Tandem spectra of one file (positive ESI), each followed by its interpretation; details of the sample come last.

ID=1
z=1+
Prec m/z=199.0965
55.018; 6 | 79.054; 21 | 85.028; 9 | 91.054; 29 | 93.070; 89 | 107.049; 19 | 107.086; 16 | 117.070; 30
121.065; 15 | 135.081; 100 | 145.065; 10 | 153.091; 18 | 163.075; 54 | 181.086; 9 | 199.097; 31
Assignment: Composition C10H15O4+; not identified further. It comes off at 213 s.
Fragment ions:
- 199.097: precursor
- 181.086: C10H13O3+ loss of H2O
- 163.075: C10H11O2+ loss of 2 H2O
- 153.091: C9H13O2+ loss of CH2O2
- 145.065: C10H9O+ loss of 3 H2O
- 135.081: C9H11O+ loss of CH2O2 + H2O
- 121.065: C8H9O+ loss of C2H6O3
- 117.070: C9H9+ loss of CH6O4
- 107.086: C8H11+ loss of C2H4O4
- 107.049: C7H7O+ loss of C3H8O3
- 93.070: C7H9+ loss of C3H6O4
- 91.054: C7H7+ loss of C3H8O4
- 85.028: C4H5O2+ loss of C6H10O2
- 79.054: C6H7+ loss of C4H8O4
- 55.018: C3H3O+ loss of C7H12O3

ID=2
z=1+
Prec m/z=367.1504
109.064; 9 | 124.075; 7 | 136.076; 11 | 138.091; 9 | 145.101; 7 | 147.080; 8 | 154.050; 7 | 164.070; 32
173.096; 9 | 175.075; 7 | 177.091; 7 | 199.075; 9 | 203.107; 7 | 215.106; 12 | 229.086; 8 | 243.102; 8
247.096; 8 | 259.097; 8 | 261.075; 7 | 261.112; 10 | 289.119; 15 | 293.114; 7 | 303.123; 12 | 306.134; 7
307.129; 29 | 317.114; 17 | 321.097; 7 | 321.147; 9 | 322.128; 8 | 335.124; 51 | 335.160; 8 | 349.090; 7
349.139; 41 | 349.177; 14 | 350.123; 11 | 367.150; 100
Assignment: Composition C17H23N2O7+; not identified further. It comes off at 216 s.
Fragment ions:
- 367.150: precursor
- 350.123: C17H20NO7+ loss of NH3
- 349.139: C17H21N2O6+ loss of H2O
- 335.124: C16H19N2O6+ loss of CH4O
- 322.128: C16H20NO6+ loss of CH3NO
- 321.097: C16H17O7+ loss of CH6N2
- 307.129: C15H19N2O5+ loss of C2H4O2
- 306.134: C16H20NO5+ loss of CH3NO2
- 293.114: C14H17N2O5+ loss of C3H6O2
- 289.119: C15H17N2O4+ loss of C2H6O3
- 261.112: C15H17O4+ loss of C2H6N2O3
- 261.075: C14H13O5+ loss of C3H10N2O2
- 259.097: C15H15O4+ loss of C2H8N2O3
- 247.096: C14H15O4+ loss of C3H8N2O3
- 243.102: C15H15O3+ loss of C2H8N2O4
- 229.086: C14H13O3+ loss of C3H10N2O4
- 215.106: C14H15O2+ loss of C3H8N2O5
- 203.107: C13H15O2+ loss of C4H8N2O5
- 199.075: C13H11O2+ loss of C4H12N2O5
- 177.091: C11H13O2+ loss of C6H10N2O5
- 175.075: C11H11O2+ loss of C6H12N2O5
- 173.096: C12H13O+ loss of C5H10N2O6
- 164.070: C9H10NO2+
- 154.050: C7H8NO3+
- 147.080: C10H11O+
- 145.101: C11H13+
- 138.091: C8H12NO+
- 136.076: C8H10NO+
- 124.075: C7H10NO+
- 109.064: C7H9O+

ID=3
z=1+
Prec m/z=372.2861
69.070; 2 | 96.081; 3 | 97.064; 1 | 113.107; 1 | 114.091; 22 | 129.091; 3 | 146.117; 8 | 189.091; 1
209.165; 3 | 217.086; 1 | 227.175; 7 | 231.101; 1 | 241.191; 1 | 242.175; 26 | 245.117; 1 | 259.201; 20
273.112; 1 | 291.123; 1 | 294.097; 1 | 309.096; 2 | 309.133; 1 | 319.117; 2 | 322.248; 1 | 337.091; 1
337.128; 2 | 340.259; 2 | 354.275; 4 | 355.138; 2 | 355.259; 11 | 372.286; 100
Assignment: Likely formula C19H37N3O4 ([M+H]+, ion C19H38N3O4+). It comes off at 215 s.
Possible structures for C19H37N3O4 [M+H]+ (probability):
- COC(=O)CCCCCNC(=O)CCCCCNC(=O)CCCCCN (in silico) (17%)
- not listed (83%)
Fragment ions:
- 372.286: precursor
- 355.259: C19H35N2O4+ loss of NH3
- 354.275: C19H36N3O3+ loss of H2O
- 340.259: C18H34N3O3+ loss of CH4O
- 322.248: C18H32N3O2+ loss of CH6O2
- 259.201: C13H27N2O3+ loss of C6H11NO
- 242.175: C13H24NO3+ loss of C6H14N2O
- 241.191: C13H25N2O2+ loss of C6H13NO2
- 227.175: C12H23N2O2+ loss of C7H15NO2
- 209.165: C12H21N2O+ loss of C7H17NO3
- 146.117: C7H16NO2+
- 129.091: C7H13O2+
- 114.091: C6H12NO+
- 97.064: C6H9O+
- 96.081: C6H10N+
- 69.070: C5H9+

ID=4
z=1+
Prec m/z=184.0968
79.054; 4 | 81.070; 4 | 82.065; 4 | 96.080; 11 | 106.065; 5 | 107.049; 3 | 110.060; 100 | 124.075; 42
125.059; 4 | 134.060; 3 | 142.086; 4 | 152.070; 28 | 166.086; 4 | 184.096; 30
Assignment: Likely formula C9H13NO3 ([M+H]+, ion C9H14NO3+). It comes off at 207 s.
Fragment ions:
- 184.096: precursor
- 152.070: C8H10NO2+ loss of CH4O
- 142.086: C7H12NO2+ loss of C2H2O
- 124.075: C7H10NO+ loss of C2H4O2
- 110.060: C6H8NO+ loss of C3H6O2
- 106.065: C7H8N+ loss of C2H6O3
- 96.080: C6H10N+ loss of C3H4O3
- 82.065: C5H8N+ loss of C4H6O3
- 81.070: C6H9+ loss of C3H5NO3

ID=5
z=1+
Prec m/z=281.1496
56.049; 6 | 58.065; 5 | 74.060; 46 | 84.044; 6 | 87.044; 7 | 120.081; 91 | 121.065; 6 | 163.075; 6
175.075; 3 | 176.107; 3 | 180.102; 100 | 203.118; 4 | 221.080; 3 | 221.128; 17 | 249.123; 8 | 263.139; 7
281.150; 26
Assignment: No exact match. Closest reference: H-Thr-Phe-OH, CC(O)C(N)C(=O)NC(Cc1ccccc1)C(=O)O ([M+H]+ 267.1339), shifted by +14.0157 (+CH2). Ion C14H21N2O4+, neutral C14H20N2O4. The scaffold is a hypothesis. It comes off at 209 s.
Fragment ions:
- 281.150: precursor
- 263.139: C14H19N2O3+ loss of H2O
- 249.123: C13H17N2O3+ loss of CH4O
- 221.128: C12H17N2O2+ loss of C2H4O2
- 203.118: C12H15N2O+ loss of C2H6O3
- 180.102: C10H14NO2+ loss of C4H7NO2
- 163.075: C10H11O2+ loss of C4H10N2O2
- 120.081: C8H10N+ loss of C6H11NO4
- 87.044: C4H7O2+ loss of C10H14N2O2
- 84.044: C4H6NO+ loss of C10H15NO3
- 74.060: C3H8NO+
- 58.065: C3H8N+
- 56.049: C3H6N+

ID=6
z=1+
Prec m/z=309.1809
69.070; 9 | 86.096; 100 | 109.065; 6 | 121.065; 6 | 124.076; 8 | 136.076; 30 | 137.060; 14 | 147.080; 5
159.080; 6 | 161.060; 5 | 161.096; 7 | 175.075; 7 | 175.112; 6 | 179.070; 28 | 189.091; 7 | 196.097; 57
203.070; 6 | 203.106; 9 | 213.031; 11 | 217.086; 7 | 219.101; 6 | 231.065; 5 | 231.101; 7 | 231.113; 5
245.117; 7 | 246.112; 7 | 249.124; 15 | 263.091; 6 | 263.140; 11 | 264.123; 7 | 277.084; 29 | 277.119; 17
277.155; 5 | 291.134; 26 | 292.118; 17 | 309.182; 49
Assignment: Likely formula C16H24N2O4 ([M+H]+, ion C16H25N2O4+). It comes off at 217 s.
Possible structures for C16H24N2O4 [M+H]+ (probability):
- COC(=O)C(Cc1ccc(O)cc1)NC(=O)C(N)CC(C)C (18%)
- not listed (82%)
Fragment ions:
- 309.182: precursor
- 277.155: C15H21N2O3+ loss of CH4O
- 264.123: C14H18NO4+ loss of C2H7N
- 263.140: C14H19N2O3+ loss of C2H6O
- 249.124: C13H17N2O3+ loss of C3H8O
- 246.112: C14H16NO3+ loss of C2H9NO
- 245.117: C15H17O3+ loss of CH8N2O
- 231.113: C13H15N2O2+ loss of C3H10O2
- 231.101: C14H15O3+ loss of C2H10N2O
- 219.101: C13H15O3+ loss of C3H10N2O
- 217.086: C13H13O3+ loss of C3H12N2O
- 203.106: C13H15O2+ loss of C3H10N2O2
- 196.097: C10H14NO3+ loss of C6H11NO
- 189.091: C12H13O2+ loss of C4H12N2O2
- 179.070: C10H11O3+ loss of C6H14N2O
- 175.112: C12H15O+ loss of C4H10N2O3
- 175.075: C11H11O2+ loss of C5H14N2O2
- 161.096: C11H13O+ loss of C5H12N2O3
- 161.060: C10H9O2+ loss of C6H16N2O2
- 159.080: C11H11O+ loss of C5H14N2O3
- 147.080: C10H11O+ loss of C6H14N2O3
- 137.060: C8H9O2+ loss of C8H16N2O2
- 136.076: C8H10NO+ loss of C8H15NO3
- 124.076: C7H10NO+ loss of C9H15NO3
- 121.065: C8H9O+ loss of C8H16N2O3
- 109.065: C7H9O+
- 86.096: C5H12N+
- 69.070: C5H9+

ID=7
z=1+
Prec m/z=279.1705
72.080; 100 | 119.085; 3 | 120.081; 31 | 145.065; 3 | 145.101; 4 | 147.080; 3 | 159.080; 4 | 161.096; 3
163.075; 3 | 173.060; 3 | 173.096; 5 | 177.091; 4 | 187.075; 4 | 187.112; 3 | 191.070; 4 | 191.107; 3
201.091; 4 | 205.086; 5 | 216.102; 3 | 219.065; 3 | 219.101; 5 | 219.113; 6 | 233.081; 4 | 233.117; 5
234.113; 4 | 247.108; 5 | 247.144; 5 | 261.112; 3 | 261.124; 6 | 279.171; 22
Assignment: Likely formula C15H22N2O3 ([M+H]+, ion C15H23N2O3+). It comes off at 221 s.
Fragment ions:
- 279.171: precursor
- 247.144: C14H19N2O2+ loss of CH4O
- 233.117: C14H17O3+ loss of CH6N2
- 219.113: C12H15N2O2+ loss of C3H8O
- 219.101: C13H15O3+ loss of C2H8N2
- 205.086: C12H13O3+ loss of C3H10N2
- 191.070: C11H11O3+ loss of C4H12N2
- 173.096: C12H13O+ loss of C3H10N2O2
- 159.080: C11H11O+ loss of C4H12N2O2
- 145.101: C11H13+ loss of C4H10N2O3
- 120.081: C8H10N+ loss of C7H13NO3
- 72.080: C4H10N+

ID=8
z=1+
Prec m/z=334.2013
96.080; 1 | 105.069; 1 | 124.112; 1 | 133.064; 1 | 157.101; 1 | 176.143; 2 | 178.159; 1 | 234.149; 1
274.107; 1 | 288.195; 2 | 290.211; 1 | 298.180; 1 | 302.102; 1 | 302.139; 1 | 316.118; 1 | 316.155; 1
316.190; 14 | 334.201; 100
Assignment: Likely formula C19H27NO4 ([M+H]+, ion C19H28NO4+). It comes off at 209 s.
Fragment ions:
- 334.201: precursor
- 316.190: C19H26NO3+ loss of H2O
- 290.211: C18H28NO2+ loss of CO2
- 288.195: C18H26NO2+ loss of CH2O2
- 234.149: C14H20NO2+ loss of C5H8O2
- 178.159: C12H20N+ loss of C7H8O4
- 176.143: C12H18N+ loss of C7H10O4
- 133.064: C9H9O+
- 124.112: C8H14N+
- 96.080: C6H10N+

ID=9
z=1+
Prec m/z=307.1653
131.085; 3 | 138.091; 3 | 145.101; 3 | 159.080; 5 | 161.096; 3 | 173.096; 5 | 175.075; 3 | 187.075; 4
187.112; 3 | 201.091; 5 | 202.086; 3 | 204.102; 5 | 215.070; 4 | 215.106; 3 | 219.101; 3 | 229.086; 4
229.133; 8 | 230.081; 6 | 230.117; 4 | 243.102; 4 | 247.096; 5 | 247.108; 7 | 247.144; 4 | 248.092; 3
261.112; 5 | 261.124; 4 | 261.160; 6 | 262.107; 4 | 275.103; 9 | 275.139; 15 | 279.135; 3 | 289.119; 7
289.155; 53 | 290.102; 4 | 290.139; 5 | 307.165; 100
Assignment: Likely formula C16H22N2O4 ([M+H]+, ion C16H23N2O4+). It comes off at 215 s.
Fragment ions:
- 307.165: precursor
- 290.139: C16H20NO4+ loss of NH3
- 289.155: C16H21N2O3+ loss of H2O
- 275.139: C15H19N2O3+ loss of CH4O
- 262.107: C14H16NO4+ loss of C2H7N
- 261.160: C15H21N2O2+ loss of CH2O2
- 261.112: C15H17O4+ loss of CH6N2
- 248.092: C13H14NO4+ loss of C3H9N
- 247.144: C14H19N2O2+ loss of C2H4O2
- 247.108: C13H15N2O3+ loss of C3H8O
- 247.096: C14H15O4+ loss of C2H8N2
- 243.102: C15H15O3+ loss of CH8N2O
- 230.117: C14H16NO2+ loss of C2H7NO2
- 230.081: C13H12NO3+ loss of C3H11NO
- 229.133: C14H17N2O+ loss of C2H6O3
- 229.086: C14H13O3+ loss of C2H10N2O
- 219.101: C13H15O3+ loss of C3H8N2O
- 215.106: C14H15O2+ loss of C2H8N2O2
- 215.070: C13H11O3+ loss of C3H12N2O
- 204.102: C12H14NO2+ loss of C4H9NO2
- 202.086: C12H12NO2+ loss of C4H11NO2
- 201.091: C13H13O2+ loss of C3H10N2O2
- 187.112: C13H15O+ loss of C3H8N2O3
- 187.075: C12H11O2+ loss of C4H12N2O2
- 175.075: C11H11O2+ loss of C5H12N2O2
- 173.096: C12H13O+ loss of C4H10N2O3
- 161.096: C11H13O+ loss of C5H10N2O3
- 159.080: C11H11O+ loss of C5H12N2O3
- 145.101: C11H13+ loss of C5H10N2O4
- 138.091: C8H12NO+ loss of C8H11NO3
- 131.085: C10H11+ loss of C6H12N2O4

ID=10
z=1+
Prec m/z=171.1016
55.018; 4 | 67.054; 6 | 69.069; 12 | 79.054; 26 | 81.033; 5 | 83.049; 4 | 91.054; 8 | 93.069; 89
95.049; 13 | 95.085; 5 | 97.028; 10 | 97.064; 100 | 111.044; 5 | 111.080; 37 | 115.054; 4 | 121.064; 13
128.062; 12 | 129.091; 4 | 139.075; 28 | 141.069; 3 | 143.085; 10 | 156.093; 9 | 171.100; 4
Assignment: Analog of Methyl jasmonate (CCC=CCC1C(=O)CCC1CC(=O)OC); mass difference -54.0470, -C4H6. Ion C9H15O3+, neutral C9H14O3. The formula is firmer than the structure. It comes off at 208 s.
Fragment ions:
- 171.100: precursor
- 139.075: C8H11O2+ loss of CH4O
- 121.064: C8H9O+ loss of CH6O2
- 111.080: C7H11O+ loss of C2H4O2
- 111.044: C6H7O2+ loss of C3H8O
- 97.064: C6H9O+ loss of C3H6O2
- 97.028: C5H5O2+ loss of C4H10O
- 95.085: C7H11+ loss of C2H4O3
- 95.049: C6H7O+ loss of C3H8O2
- 93.069: C7H9+ loss of C2H6O3
- 91.054: C7H7+ loss of C2H8O3
- 83.049: C5H7O+ loss of C4H8O2
- 79.054: C6H7+ loss of C3H8O3
- 69.069: C5H9+ loss of C4H6O3
- 67.054: C5H7+ loss of C4H8O3
- 55.018: C3H3O+ loss of C6H12O2

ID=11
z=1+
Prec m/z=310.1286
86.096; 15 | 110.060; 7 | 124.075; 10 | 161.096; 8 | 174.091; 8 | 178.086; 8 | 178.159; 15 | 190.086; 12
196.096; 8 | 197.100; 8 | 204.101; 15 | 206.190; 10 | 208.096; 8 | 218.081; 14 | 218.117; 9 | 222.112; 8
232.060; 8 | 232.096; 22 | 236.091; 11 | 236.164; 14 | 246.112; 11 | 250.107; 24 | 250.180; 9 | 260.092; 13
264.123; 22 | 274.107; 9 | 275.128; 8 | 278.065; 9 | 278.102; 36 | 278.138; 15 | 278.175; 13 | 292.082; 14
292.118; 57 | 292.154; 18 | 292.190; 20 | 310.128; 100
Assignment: Composition C15H20NO6+; not identified further. It comes off at 219 s.
Fragment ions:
- 310.128: precursor
- 292.118: C15H18NO5+ loss of H2O
- 278.102: C14H16NO5+ loss of CH4O
- 274.107: C15H16NO4+ loss of 2 H2O
- 264.123: C14H18NO4+ loss of CH2O2
- 260.092: C14H14NO4+ loss of CH6O2
- 250.107: C13H16NO4+ loss of C2H4O2
- 246.112: C14H16NO3+ loss of CH2O2 + H2O
- 236.091: C12H14NO4+ loss of C3H6O2
- 232.096: C13H14NO3+ loss of C2H6O3
- 232.060: C12H10NO4+ loss of C3H10O2
- 222.112: C12H16NO3+ loss of C3H4O3
- 218.117: C13H16NO2+ loss of C2H4O4
- 218.081: C12H12NO3+ loss of C3H8O3
- 208.096: C11H14NO3+ loss of C4H6O3
- 204.101: C12H14NO2+ loss of C3H6O4
- 196.096: C10H14NO3+ loss of C5H6O3
- 190.086: C11H12NO2+ loss of C4H8O4
- 178.159: C12H20N+ loss of C3O6
- 178.086: C10H12NO2+ loss of C5H8O4
- 174.091: C11H12NO+ loss of C4H8O5
- 161.096: C11H13O+ loss of C4H7NO5
- 124.075: C7H10NO+ loss of C8H10O5
- 110.060: C6H8NO+
- 86.096: C5H12N+

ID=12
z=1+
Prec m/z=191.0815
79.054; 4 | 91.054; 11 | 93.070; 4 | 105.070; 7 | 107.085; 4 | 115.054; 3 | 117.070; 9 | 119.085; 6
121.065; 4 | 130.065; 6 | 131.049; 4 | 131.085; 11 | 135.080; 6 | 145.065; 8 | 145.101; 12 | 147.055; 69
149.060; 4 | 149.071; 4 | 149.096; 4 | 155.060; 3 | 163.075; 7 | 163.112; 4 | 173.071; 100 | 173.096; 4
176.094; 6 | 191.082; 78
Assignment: Composition C10H11N2O2+; not identified further. It comes off at 207 s.
Fragment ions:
- 191.082: precursor
- 173.071: C10H9N2O+ loss of H2O
- 147.055: C8H7N2O+ loss of C2H4O
- 135.080: C9H11O+ loss of CN2O
- 131.049: C9H7O+ loss of CH4N2O
- 130.065: C9H8N+ loss of CH3NO2
- 121.065: C8H9O+ loss of C2H2N2O
- 119.085: C9H11+ loss of CN2O2
- 117.070: C9H9+ loss of CH2N2O2
- 107.085: C8H11+ loss of C2N2O2
- 105.070: C8H9+ loss of C2H2N2O2
- 93.070: C7H9+ loss of C3H2N2O2
- 91.054: C7H7+ loss of C3H4N2O2

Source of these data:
MS platform: Orbitrap Fusion Lumos
Preparation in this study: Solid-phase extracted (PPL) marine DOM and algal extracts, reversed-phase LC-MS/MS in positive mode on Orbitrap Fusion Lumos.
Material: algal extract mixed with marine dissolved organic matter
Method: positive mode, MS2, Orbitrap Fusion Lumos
Title: DOM LCMS-Interlab Study 2021 Lab5, version 2
Accession: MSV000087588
